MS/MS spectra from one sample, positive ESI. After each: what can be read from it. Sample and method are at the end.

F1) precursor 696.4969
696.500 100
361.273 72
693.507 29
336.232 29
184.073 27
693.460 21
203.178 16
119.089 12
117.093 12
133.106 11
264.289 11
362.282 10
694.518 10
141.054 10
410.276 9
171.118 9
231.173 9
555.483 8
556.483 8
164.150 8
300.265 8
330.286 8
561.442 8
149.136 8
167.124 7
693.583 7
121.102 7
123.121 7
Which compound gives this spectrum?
No confident match or formula. Retention time: 12.4 min.

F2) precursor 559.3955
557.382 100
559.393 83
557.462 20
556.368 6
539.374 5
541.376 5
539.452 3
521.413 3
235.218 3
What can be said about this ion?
Not annotated. Retention time: 10.7 min.

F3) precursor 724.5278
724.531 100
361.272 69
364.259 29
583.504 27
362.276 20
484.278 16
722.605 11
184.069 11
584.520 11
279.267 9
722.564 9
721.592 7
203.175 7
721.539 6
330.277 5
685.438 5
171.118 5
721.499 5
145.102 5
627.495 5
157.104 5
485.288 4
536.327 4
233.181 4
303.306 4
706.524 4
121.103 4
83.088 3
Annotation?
The ion is C41H75NO7P+. (p = 0.99). Retention time: 13.6 min.
Peak formulas, by exact mass: 145.102 C11H13+; 279.267 C19H35O+; 330.277 C22H36NO+; 361.272 C23H37O3+; 364.259 C18H39NO4P+; 484.278 C25H43NO6P+; 583.504 C39H67O3+; 724.531 precursor

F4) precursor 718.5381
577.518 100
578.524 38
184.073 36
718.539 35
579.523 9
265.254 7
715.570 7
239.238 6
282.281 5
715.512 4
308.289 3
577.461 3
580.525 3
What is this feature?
The ion is C39H77NO8P+. (p = 1.00). Retention time: 11.5 min.
Peak formulas, by exact mass: 184.073 C5H15NO4P+; 265.254 C18H33O+; 577.518 C37H69O4+; 718.539 precursor

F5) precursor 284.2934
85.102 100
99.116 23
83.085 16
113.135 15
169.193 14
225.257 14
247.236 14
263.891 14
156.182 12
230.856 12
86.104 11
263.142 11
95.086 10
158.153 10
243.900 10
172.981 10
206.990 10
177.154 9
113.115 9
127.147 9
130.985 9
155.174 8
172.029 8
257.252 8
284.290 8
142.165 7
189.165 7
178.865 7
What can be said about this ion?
The ion is C18H38NO+. (p = 0.91). Retention time: 10.9 min.
Peak formulas, by exact mass: 83.085 C6H11+; 85.102 C6H13+; 95.086 C7H11+; 99.116 C7H15+; 127.147 C9H19+; 158.153 C9H20NO+; 225.257 C16H33+ (loss of C2H5NO)

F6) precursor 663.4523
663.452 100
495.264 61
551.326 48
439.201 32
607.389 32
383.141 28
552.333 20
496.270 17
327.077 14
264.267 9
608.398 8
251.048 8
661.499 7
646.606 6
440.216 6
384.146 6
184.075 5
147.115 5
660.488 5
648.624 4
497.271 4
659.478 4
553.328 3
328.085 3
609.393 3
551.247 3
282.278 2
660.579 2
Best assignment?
Formula C42H63O4P, ion [M+H]+. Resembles Tris(2,4-di-tert-butylphenyl)phosphate (c1cc(C(C)(C)C)cc(C(C)(C)C)c1OP(=O)(Oc1ccc(C(C)(C)C)cc1C(C)(C)C)Oc1ccc(C(C)(C)C)cc1C(C)(C)C) but not peak for peak; possibly an isomer. Retention time: 11.7 min.
Peak formulas, by exact mass: 383.141 C22H24O4P+; 439.201 C26H32O4P+; 495.264 C30H40O4P+; 551.326 C34H48O4P+; 607.389 C38H56O4P+ (loss of C4H8); 608.398 C38H57O4P+•; 663.452 precursor

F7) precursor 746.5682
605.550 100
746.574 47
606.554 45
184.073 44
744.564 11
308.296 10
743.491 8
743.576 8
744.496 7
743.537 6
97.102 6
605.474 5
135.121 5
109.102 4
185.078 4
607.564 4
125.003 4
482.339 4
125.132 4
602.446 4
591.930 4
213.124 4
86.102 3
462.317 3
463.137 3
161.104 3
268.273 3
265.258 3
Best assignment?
The ion is C41H81NO8P+. Class: Glycerophospholipids. (p = 1.00). Retention time: 10.7 min.
Peak formulas, by exact mass: 97.102 C7H13+; 184.073 C5H15NO4P+; 308.296 C20H38NO+; 605.550 C39H73O4+; 607.564 C39H75O4+; 746.574 precursor

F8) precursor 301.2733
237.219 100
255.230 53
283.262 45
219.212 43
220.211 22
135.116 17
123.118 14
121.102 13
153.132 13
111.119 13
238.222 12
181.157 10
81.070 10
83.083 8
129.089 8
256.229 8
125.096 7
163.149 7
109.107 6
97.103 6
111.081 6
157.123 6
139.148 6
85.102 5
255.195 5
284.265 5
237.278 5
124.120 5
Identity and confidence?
Ion C18H37O3+, likely [M+H]+ of C18H36O3; structure open. Class: Fatty Acyls. (p = 0.96). Retention time: 9.3 min.
Peak formulas, by exact mass: 81.070 C6H9+; 85.102 C6H13+; 121.102 C9H13+; 125.096 C8H13O+; 135.116 C10H15+; 139.148 C10H19+; 163.149 C12H19+; 219.212 C16H27+ (loss of C2H10O3); 237.219 C16H29O+ (loss of C2H8O2); 255.230 C16H31O2+ (loss of C2H6O); 283.262 C18H35O2+ (loss of H2O)
Ranked candidates for C18H36O3 [M+H]+: ethyl 10-hydroxyhexadecanoate, CCCCCCC(O)CCCCCCCCC(=O)OCC: 0.06; ethyl 11-hydroxyhexadecanoate, CCCCCC(O)CCCCCCCCCC(=O)OCC: 0.05; ethyl 16-hydroxyhexadecanoate, CCOC(=O)CCCCCCCCCCCCCCCO: 0.04; none of these: 0.85

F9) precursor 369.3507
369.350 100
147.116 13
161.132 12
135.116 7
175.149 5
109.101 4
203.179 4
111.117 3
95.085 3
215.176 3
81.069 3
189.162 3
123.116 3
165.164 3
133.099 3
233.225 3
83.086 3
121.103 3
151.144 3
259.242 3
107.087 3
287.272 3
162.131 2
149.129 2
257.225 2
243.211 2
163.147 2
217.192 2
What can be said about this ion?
The ion is C27H45+. (p = 1.00). Retention time: 13.3 min.
Peak formulas, by exact mass: 81.069 C6H9+; 83.086 C6H11+; 95.085 C7H11+; 109.101 C8H13+; 111.117 C8H15+; 123.116 C9H15+; 135.116 C10H15+; 147.116 C11H15+; 161.132 C12H17+; 163.147 C12H19+; 165.164 C12H21+; 189.162 C14H21+; 203.179 C15H23+; 233.225 C17H29+; 243.211 C18H27+; 257.225 C19H29+; 259.242 C19H31+; 287.272 C21H35+ (loss of C6H10); 369.350 precursor

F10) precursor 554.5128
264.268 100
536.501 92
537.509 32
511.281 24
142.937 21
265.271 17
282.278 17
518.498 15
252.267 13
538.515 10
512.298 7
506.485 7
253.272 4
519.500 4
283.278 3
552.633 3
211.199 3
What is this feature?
Ion C34H68NO4+, likely [M+H]+ of C34H67NO4; structure open. (p = 0.96). Retention time: 13.3 min.
Peak formulas, by exact mass: 252.267 C17H34N+; 264.268 C18H34N+; 282.278 C18H36NO+; 536.501 C34H66NO3+ (loss of H2O)

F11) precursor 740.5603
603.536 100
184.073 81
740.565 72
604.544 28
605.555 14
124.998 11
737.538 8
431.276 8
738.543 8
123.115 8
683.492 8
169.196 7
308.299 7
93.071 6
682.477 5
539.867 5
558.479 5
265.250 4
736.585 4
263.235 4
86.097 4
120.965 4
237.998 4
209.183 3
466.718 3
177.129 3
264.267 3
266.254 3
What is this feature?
ether phosphatidylcholine; PC O-34:4; C42H78NO7P; [M+H]+. Retention time: 12.1 min.
Peak formulas, by exact mass: 184.073 C5H15NO4P+; 263.235 C18H31O+; 265.250 C18H33O+; 603.536 C39H71O4+; 604.544 C35H75NO4P+; 682.477 C38H69NO7P+ (loss of C4H10); 740.565 precursor

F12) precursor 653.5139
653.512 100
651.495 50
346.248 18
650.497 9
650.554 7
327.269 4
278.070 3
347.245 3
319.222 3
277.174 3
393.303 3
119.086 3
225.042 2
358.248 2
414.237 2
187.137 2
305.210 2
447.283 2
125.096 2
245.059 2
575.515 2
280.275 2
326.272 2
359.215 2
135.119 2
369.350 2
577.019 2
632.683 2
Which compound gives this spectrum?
Unassigned. Retention time: 13.4 min.

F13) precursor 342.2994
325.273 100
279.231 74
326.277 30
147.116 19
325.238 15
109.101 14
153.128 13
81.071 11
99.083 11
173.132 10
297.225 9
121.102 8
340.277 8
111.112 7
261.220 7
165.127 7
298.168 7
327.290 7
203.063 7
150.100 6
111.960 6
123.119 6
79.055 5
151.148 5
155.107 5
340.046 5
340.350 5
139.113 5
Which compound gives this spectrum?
The ion is C20H40NO3+. (p = 0.98). Retention time: 10.1 min.
Peak formulas, by exact mass: 81.071 C6H9+; 109.101 C8H13+; 147.116 C11H15+; 151.148 C11H19+; 155.107 C9H15O2+; 165.127 C11H17O+; 173.132 C13H17+; 261.220 C18H29O+ (loss of C2H11NO2); 279.231 C18H31O2+ (loss of C2H9NO); 325.273 C20H37O3+ (loss of NH3)

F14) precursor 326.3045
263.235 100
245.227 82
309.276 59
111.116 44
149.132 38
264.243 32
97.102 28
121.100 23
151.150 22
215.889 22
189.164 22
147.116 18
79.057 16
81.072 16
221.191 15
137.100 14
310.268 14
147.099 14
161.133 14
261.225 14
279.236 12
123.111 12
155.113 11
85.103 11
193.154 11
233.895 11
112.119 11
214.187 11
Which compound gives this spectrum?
The ion is C20H40NO2+. (p = 1.00). Retention time: 11.7 min.
Peak formulas, by exact mass: 97.102 C7H13+; 111.116 C8H15+; 121.100 C9H13+; 147.116 C11H15+; 149.132 C11H17+; 161.133 C12H17+; 245.227 C18H29+ (loss of C2H11NO2); 263.235 C18H31O+ (loss of C2H9NO); 309.276 C20H37O2+ (loss of NH3)

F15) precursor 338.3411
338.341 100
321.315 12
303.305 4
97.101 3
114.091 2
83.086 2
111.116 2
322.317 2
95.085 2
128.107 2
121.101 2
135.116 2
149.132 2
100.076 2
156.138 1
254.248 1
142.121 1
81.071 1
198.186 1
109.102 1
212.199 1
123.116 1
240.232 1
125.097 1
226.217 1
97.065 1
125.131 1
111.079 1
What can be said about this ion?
[M+H]+ of FA 22:1 amide, C22H43NO; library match, given at the level the spectrum supports. Double-bond position and branching are not determined. Retention time: 11.5 min.
Peak formulas, by exact mass: 81.071 C6H9+; 83.086 C6H11+; 95.085 C7H11+; 97.065 C6H9O+; 97.101 C7H13+; 100.076 C5H10NO+; 109.102 C8H13+; 111.079 C7H11O+; 111.116 C8H15+; 114.091 C6H12NO+; 121.101 C9H13+; 123.116 C9H15+; 125.097 C8H13O+; 125.131 C9H17+; 128.107 C7H14NO+; 135.116 C10H15+; 142.121 C8H16NO+; 149.132 C11H17+; 156.138 C9H18NO+; 198.186 C12H24NO+; 212.199 C13H26NO+; 226.217 C14H28NO+; 240.232 C15H30NO+ (loss of C7H14); 254.248 C16H32NO+ (loss of C6H12); 303.305 C22H39+ (loss of H2O + NH3); 321.315 C22H41O+ (loss of NH3); 338.341 precursor

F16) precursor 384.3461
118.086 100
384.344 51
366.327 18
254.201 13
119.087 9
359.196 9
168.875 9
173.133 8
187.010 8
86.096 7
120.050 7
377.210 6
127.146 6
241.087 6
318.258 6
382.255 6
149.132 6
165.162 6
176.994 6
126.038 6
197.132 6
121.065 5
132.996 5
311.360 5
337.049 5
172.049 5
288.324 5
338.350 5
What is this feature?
The ion is C23H46NO3+. (p = 0.98). Retention time: 10.8 min.
Peak formulas, by exact mass: 86.096 C5H12N+; 118.086 C5H12NO2+; 121.065 C8H9O+; 149.132 C11H17+; 173.133 C13H17+; 384.344 precursor

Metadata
Sample origin: Mus musculus
MS platform: maXis
Preparation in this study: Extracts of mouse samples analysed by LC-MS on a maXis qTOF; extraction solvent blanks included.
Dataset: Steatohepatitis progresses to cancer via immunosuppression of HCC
